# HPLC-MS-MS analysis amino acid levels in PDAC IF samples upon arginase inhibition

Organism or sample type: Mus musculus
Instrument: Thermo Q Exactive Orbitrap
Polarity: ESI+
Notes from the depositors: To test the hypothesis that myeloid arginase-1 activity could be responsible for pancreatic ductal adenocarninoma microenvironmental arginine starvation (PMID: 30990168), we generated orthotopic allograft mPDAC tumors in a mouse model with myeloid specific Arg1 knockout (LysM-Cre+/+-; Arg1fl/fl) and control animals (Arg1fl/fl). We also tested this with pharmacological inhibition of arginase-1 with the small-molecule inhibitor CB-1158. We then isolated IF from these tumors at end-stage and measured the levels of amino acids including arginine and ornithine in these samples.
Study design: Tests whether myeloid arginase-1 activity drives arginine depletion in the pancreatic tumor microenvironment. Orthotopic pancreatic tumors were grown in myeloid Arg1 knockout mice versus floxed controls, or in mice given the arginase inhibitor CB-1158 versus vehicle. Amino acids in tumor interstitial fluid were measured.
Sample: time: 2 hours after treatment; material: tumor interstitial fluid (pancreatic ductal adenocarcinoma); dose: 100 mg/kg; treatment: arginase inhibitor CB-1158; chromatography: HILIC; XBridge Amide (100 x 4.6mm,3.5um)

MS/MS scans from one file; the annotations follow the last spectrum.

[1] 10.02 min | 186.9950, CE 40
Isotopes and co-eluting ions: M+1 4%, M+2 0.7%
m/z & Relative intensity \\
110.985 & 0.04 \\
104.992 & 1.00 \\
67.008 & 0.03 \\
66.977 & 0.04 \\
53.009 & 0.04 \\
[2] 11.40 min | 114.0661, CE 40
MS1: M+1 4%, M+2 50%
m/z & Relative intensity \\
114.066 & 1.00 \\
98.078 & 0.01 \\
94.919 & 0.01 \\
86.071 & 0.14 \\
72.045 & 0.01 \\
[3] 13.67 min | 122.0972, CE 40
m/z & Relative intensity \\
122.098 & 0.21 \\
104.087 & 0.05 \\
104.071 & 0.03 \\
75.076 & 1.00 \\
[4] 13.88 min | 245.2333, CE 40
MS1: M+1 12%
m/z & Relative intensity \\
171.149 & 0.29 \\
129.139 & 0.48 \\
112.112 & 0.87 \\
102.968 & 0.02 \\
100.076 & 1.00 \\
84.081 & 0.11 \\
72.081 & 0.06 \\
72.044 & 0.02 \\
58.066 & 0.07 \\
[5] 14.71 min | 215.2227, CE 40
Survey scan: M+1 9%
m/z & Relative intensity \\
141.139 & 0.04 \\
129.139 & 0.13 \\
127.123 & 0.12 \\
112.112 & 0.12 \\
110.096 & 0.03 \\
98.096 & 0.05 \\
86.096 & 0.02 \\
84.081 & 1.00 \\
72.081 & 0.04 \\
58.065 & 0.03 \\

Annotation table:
1 (186.9950): Unknown.
2 (114.0661): The ion is C4H8N3O+. May be an in-source fragment. Estimated probability 0.99.
3 (122.0972): Not annotated.
4 (245.2333): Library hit: N1-acetylspermine; C12H28N4O; [M+H]+; CC(=O)NCCCNCCCCNCCCN. A positional isomer or stereoisomer could give the same spectrum.
5 (215.2227): Ion C11H27N4+, likely [M+H]+ of C11H26N4; structure open. Estimated probability 0.98.
Candidates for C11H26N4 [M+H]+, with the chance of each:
- C=NCCCNCCCCNCCCN: 0.23
- 1,4,8,12-tetrazacyclopentadecane, C1CNCCCNCCNCCCNC1: 0.06
- 1,4,7,11-tetrazacyclopentadecane, C1CCNCCNCCNCCCNC1: 0.04
- none of these: 0.67
